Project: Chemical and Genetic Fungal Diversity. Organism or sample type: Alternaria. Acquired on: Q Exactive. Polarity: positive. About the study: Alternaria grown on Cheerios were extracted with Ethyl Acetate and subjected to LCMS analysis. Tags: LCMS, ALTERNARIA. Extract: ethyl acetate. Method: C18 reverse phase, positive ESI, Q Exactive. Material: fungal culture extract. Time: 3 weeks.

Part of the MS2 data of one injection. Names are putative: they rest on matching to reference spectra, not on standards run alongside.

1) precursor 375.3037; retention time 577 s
55.0544 / 0.057 "C4H7+"; 57.0701 / 0.203 "C4H9+"; 67.0542 / 0.042 "C5H7+"; 69.0698 / 1.000 "C5H9+"; 71.0855 / 0.046 "C5H11+"; 74.0962 / 0.045; 81.0697 / 0.098 "C6H9+"; 83.0853 / 0.271 "C6H11+"; 95.0854 / 0.075 "C7H11+"; 109.1009 / 0.096 "C8H13+"; 123.1164 / 0.061 "C9H15+"; 125.1323 / 0.087 "C9H17+"; 135.1165 / 0.035; 155.0852 / 0.131 "C12H11+"; 157.1008 / 0.343 "C12H13+"; 169.1008 / 0.033; 171.1166 / 0.042 "C13H15+"; 181.1005 / 0.039; 183.1163 / 0.093 "C14H15+"; 195.1165 / 0.083 "C15H15+"; 197.1322 / 0.117 "C15H17+"; 207.1163 / 0.058 "C16H15+"; 209.1321 / 0.128 "C16H17+"; 211.1474 / 0.039; 221.1321 / 0.103 "C17H17+"; 223.1480 / 0.047 "C17H19+"; 235.1476 / 0.113 "C18H19+"; 237.1632 / 0.058 "C18H21+"; 249.1633 / 0.326 "C19H21+"; 250.1698 / 0.109; 251.1787 / 0.128 "C19H23+"; 263.1782 / 0.041 "C20H23+"; 277.1940 / 0.039; 291.2099 / 0.102 "C22H27+"; 305.2254 / 0.061 "C23H29+"; 375.3036 / 0.543 "precursor"
What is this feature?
The ion is C28H39+.

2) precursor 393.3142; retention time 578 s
55.0544 / 0.019 "C4H7+"; 57.0700 / 0.033 "C4H9+"; 69.0698 / 0.151 "C5H9+"; 81.0697 / 0.031 "C6H9+"; 83.0853 / 0.060 "C6H11+"; 95.0853 / 0.041 "C7H11+"; 97.0646 / 0.021 "C6H9O+"; 97.1010 / 0.024 "C7H13+"; 107.0852 / 0.016 "C8H11+"; 109.1010 / 0.036 "C8H13+"; 123.1165 / 0.027 "C9H15+"; 125.1322 / 0.014 "C9H17+"; 131.0853 / 0.023 "C10H11+"; 155.0851 / 0.030 "C12H11+"; 157.1008 / 0.034 "C12H13+"; 171.1163 / 0.024 "C13H15+"; 173.0957 / 0.050 "C12H13O+"; 183.1165 / 0.026 "C14H15+"; 185.1321 / 0.017 "C14H17+"; 195.1164 / 0.040 "C15H15+"; 197.1323 / 0.023 "C15H17+"; 199.1112 / 0.016 "C14H15O+"; 209.1320 / 0.023 "C16H17+"; 213.1270 / 0.027 "C15H17O+"; 214.1344 / 0.023 "C15H18O+•"; 223.1472 / 0.016 "C17H19+"; 227.1426 / 0.042 "C16H19O+"; 228.1494 / 0.015; 241.1581 / 0.036 "C17H21O+"; 249.1632 / 0.025 "C19H21+"; 251.1789 / 0.034 "C19H23+"; 267.1726 / 0.025; 268.1814 / 0.042 "C19H24O+•"; 269.1891 / 0.031 "C19H25O+"; 309.2205 / 0.023 "C22H29O+"; 393.3140 / 1.000 "precursor"
Annotation?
The ion is C28H41O+.

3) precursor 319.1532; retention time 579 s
67.0542 / 0.041 "C5H7+"; 79.0541 / 0.098 "C6H7+"; 81.0698 / 0.022 "C6H9+"; 91.0540 / 0.022 "C7H7+"; 95.0490 / 0.148 "C6H7O+"; 105.0698 / 0.040 "C8H9+"; 107.0853 / 0.175 "C8H11+"; 125.0231 / 0.042 "C6H5O3+"; 127.0388 / 0.046 "C6H7O3+"; 133.1009 / 0.103 "C10H13+"; 135.0801 / 0.023 "C9H11O+"; 140.0338 / 0.028; 147.1162 / 0.023 "C11H15+"; 153.0180 / 0.312 "C7H5O4+"; 155.0335 / 0.211 "C7H7O4+"; 161.0957 / 0.053 "C11H13O+"; 169.0493 / 0.020 "C8H9O4+"; 171.0285 / 0.079 "C7H7O5+"; 179.0703 / 0.028 "C10H11O3+"; 179.1062 / 0.137 "C11H15O2+"; 181.0492 / 0.068 "C9H9O4+"; 197.0439 / 0.026 "C9H9O5+"; 205.0854 / 0.089 "C12H13O3+"; 207.0648 / 0.292 "C11H11O4+"; 207.1003 / 0.077 "C12H15O3+"; 223.0953 / 0.113 "C12H15O4+"; 234.0882 / 0.045 "C13H14O4+•"; 246.0882 / 0.062 "C14H14O4+•"; 255.1366 / 0.030 "C17H19O2+"; 257.1535 / 0.050 "C17H21O2+"; 278.1744 / 0.344; 279.1785 / 0.029; 283.1325 / 0.037 "C18H19O3+"; 301.1427 / 0.392 "C18H21O4+"; 302.1462 / 0.044; 319.1531 / 1.000 "precursor"
What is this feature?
Likely formula C18H22O5 ([M+H]+, ion C18H23O5+).

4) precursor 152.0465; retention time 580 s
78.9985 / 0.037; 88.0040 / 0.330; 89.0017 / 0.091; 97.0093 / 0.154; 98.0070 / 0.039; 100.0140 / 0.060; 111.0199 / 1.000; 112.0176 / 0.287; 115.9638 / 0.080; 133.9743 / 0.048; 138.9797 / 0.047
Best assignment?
Unassigned.

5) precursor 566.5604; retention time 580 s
72.0807 / 0.031; 127.1115 / 0.046 "C8H15O+"; 184.1692 / 1.000 "C11H22NO+"; 185.1727 / 0.055; 198.1120 / 0.048; 199.1478 / 0.034; 201.1634 / 0.120 "C15H21+"; 285.1479 / 0.081; 366.3719 / 0.079 "C24H48NO+"; 424.2470 / 0.051; 566.5601 / 0.969 "precursor"
Which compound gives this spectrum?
Likely formula C35H71N3O2 ([M+H]+, ion C35H72N3O2+). Likely class: Fatty Acyls.

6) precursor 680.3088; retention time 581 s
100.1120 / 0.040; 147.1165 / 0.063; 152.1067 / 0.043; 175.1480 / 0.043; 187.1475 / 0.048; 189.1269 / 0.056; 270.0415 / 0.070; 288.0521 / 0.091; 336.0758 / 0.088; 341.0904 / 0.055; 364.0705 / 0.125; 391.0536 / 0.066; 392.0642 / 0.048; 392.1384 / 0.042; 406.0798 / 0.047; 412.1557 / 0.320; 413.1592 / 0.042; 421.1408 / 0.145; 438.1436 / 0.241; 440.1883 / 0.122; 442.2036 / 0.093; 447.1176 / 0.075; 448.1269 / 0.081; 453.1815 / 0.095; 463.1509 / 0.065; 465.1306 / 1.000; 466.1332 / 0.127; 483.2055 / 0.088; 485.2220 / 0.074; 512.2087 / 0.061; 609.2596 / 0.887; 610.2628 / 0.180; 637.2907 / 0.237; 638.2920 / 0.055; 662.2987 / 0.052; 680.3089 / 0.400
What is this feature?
No annotation.

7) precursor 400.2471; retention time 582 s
79.0541 / 0.078 "C6H7+"; 81.0697 / 0.130 "C6H9+"; 84.0443 / 0.137 "C4H6NO+"; 93.0697 / 0.079 "C7H9+"; 95.0854 / 0.091 "C7H11+"; 105.0697 / 0.241 "C8H9+"; 107.0853 / 0.203 "C8H11+"; 109.1010 / 0.078 "C8H13+"; 119.0854 / 0.073 "C9H11+"; 121.1009 / 0.071 "C9H13+"; 131.0854 / 0.068 "C10H11+"; 133.1010 / 0.068 "C10H13+"; 144.0652 / 0.063; 145.1009 / 0.295 "C11H13+"; 147.1166 / 0.051 "C11H15+"; 152.0339 / 0.090 "C7H6NO3+"; 152.0702 / 0.061 "C8H10NO2+"; 156.0652 / 0.068 "C7H10NO3+"; 159.1164 / 0.137 "C12H15+"; 161.1321 / 0.058 "C12H17+"; 163.1477 / 0.066 "C12H19+"; 173.1319 / 0.063 "C13H17+"; 178.0860 / 0.173 "C10H12NO2+"; 182.0810 / 0.090 "C9H12NO3+"; 188.0551 / 0.127; 196.0965 / 0.384 "C10H14NO3+"; 200.0912 / 0.051; 201.1634 / 1.000 "C15H21+"; 202.1668 / 0.088; 229.1947 / 0.078; 231.2103 / 0.052; 239.1787 / 0.055; 332.1849 / 0.061 "C19H26NO4+"; 372.2528 / 0.057; 382.2364 / 0.197 "C24H32NO3+"; 400.2471 / 0.392 "precursor"
Annotation?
Neutral formula C24H33NO4 ([M+H]+); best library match Altersetin, SMILES CC=CC=CC1C=CC2CC(C)CCC2C1(C)C(O)=C1C(=O)C(C(C)O)N=C1O. The isomer CC=CC=CC1C=CC2CC(C)CCC2C1(C)C(=O)c1c(O)[nH]c(C(C)O)c1O fits about as well. Class: Organoheterocyclic compounds > Pyrrolines.

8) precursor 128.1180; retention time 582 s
59.0606 / 0.176 "C2H7N2+"; 60.0446 / 0.039; 70.0028 / 0.124; 70.0069 / 0.068; 70.0650 / 0.306 "C4H8N+"; 71.0603 / 0.478 "C3H7N2+"; 82.0651 / 0.151 "C5H8N+"; 83.0853 / 0.048; 85.0760 / 0.207 "C4H9N2+"; 86.0598 / 0.054; 86.0964 / 0.097 "C5H12N+"; 87.0551 / 0.037; 100.0756 / 0.042; 100.0867 / 0.214 "C4H10N3+"; 111.0914 / 1.000 "C6H11N2+"; 128.1179 / 0.182 "precursor"
Best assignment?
Likely formula C6H13N3 ([M+H]+, ion C6H14N3+).
